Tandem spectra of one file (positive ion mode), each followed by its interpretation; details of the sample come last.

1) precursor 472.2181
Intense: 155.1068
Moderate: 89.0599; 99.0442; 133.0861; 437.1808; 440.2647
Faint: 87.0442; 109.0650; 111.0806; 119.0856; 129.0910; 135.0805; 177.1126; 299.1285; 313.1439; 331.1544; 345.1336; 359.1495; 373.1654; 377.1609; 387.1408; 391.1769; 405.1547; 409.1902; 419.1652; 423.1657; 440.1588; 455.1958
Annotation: Ion C22H34NO10+, likely [M+NH4]+ of C22H30O10; structure open. (p = 0.93). RT = 376 s.
Fragment ions: 437.1808 = C22H29O9+; 423.1657 = C21H27O9+; 405.1547 = C21H25O8+; 377.1609 = C20H25O7+; 373.1654 = C21H25O6+; 359.1495 = C20H23O6+; 345.1336 = C19H21O6+; 331.1544 = C19H23O5+; 313.1439 = C19H21O4+; 177.1126 = C8H17O4+; 155.1068 = C9H15O2+; 133.0861 = C6H13O3+; 129.0910 = C7H13O2+; 111.0806 = C7H11O+; 109.0650 = C7H9O+; 99.0442 = C5H7O2+; 89.0599 = C4H9O2+; 87.0442 = C4H7O2+

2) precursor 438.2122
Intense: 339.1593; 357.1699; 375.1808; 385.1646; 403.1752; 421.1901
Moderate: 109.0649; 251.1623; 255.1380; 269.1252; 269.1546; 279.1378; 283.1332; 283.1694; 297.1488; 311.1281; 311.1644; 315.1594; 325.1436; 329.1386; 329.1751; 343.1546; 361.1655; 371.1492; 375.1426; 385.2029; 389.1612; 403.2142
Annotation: Composition C22H32NO8+; not identified further. (p = 0.99). RT = 378 s.
Fragment ions: 403.1752 = C22H27O7+; 385.1646 = C22H25O6+; 375.1808 = C21H27O6+; 371.1492 = C21H23O6+; 361.1655 = C20H25O6+; 357.1699 = C21H25O5+; 343.1546 = C20H23O5+; 339.1593 = C21H23O4+; 329.1751 = C20H25O4+; 329.1386 = C19H21O5+; 325.1436 = C20H21O4+; 315.1594 = C19H23O4+; 311.1644 = C20H23O3+; 311.1281 = C19H19O4+; 297.1488 = C19H21O3+; 283.1694 = C19H23O2+; 279.1378 = C19H19O2+; 269.1546 = C18H21O2+; 269.1252 = C13H19NO5+•; 255.1380 = C17H19O2+; 109.0649 = C7H9O+

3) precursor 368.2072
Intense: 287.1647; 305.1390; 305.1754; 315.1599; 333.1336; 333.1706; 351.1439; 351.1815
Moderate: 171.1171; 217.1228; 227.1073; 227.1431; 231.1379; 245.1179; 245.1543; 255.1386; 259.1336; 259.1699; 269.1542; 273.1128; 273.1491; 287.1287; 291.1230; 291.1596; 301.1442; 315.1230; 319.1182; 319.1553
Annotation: Ion C19H30NO6+, likely [M+NH4]+ of C19H26O6; structure open. (p = 0.97). RT = 379 s.
Fragment ions: 351.1815 = C19H27O6+; 333.1706 = C19H25O5+; 315.1599 = C19H23O4+; 305.1754 = C18H25O4+; 305.1390 = C17H21O5+; 301.1442 = C18H21O4+; 291.1596 = C17H23O4+; 291.1230 = C16H19O5+; 287.1647 = C18H23O3+; 287.1287 = C17H19O4+; 273.1491 = C17H21O3+; 273.1128 = C16H17O4+; 269.1542 = C18H21O2+; 259.1699 = C17H23O2+; 259.1336 = C16H19O3+; 255.1386 = C17H19O2+; 245.1543 = C16H21O2+; 231.1379 = C15H19O2+; 227.1431 = C16H19O+; 217.1228 = C14H17O2+; 171.1171 = C13H15+

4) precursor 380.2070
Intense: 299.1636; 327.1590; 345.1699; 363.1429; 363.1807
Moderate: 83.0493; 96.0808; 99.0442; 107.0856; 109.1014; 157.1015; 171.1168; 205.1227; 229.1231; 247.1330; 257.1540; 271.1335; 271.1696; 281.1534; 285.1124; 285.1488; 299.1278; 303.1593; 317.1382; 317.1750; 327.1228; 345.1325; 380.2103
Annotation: Ion C20H30NO6+, likely [M+NH4]+ of C20H26O6; structure open. (p = 0.97). RT = 379 s.
Fragment ions: 380.2103 = C20H30NO6+ (precursor); 363.1807 = C20H27O6+; 345.1699 = C20H25O5+; 327.1590 = C20H23O4+; 317.1750 = C19H25O4+; 317.1382 = C18H21O5+; 303.1593 = C18H23O4+; 299.1636 = C19H23O3+; 299.1278 = C18H19O4+; 285.1488 = C18H21O3+; 285.1124 = C17H17O4+; 281.1534 = C19H21O2+; 271.1696 = C18H23O2+; 271.1335 = C17H19O3+; 257.1540 = C17H21O2+; 247.1330 = C15H19O3+; 229.1231 = C15H17O2+; 205.1227 = C13H17O2+; 171.1168 = C13H15+; 157.1015 = C12H13+; 109.1014 = C8H13+; 107.0856 = C8H11+; 99.0442 = C5H7O2+; 83.0493 = C5H7O+

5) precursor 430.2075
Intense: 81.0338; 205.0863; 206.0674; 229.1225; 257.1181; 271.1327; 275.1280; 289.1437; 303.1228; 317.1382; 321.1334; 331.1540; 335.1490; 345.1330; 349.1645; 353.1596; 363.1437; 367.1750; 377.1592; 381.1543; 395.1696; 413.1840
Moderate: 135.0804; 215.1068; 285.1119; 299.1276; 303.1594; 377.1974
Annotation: Ion C20H32NO9+, likely [M+NH4]+ of C20H28O9; structure open. (p = 0.98). RT = 380 s.
Fragment ions: 395.1696 = C20H27O8+; 381.1543 = C19H25O8+; 377.1592 = C20H25O7+; 367.1750 = C19H27O7+; 363.1437 = C19H23O7+; 353.1596 = C18H25O7+; 349.1645 = C19H25O6+; 345.1330 = C19H21O6+; 335.1490 = C18H23O6+; 331.1540 = C19H23O5+; 321.1334 = C17H21O6+; 317.1382 = C18H21O5+; 303.1594 = C18H23O4+; 303.1228 = C17H19O5+; 299.1276 = C18H19O4+; 289.1437 = C17H21O4+; 285.1119 = C17H17O4+; 271.1327 = C17H19O3+; 229.1225 = C15H17O2+; 215.1068 = C14H15O2+; 205.0863 = C12H13O3+; 135.0804 = C9H11O+; 81.0338 = C5H5O+

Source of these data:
Source given for the study: Ocean Environmental Samples
Acquired on: Q Exactive
Method: Q Exactive
Project: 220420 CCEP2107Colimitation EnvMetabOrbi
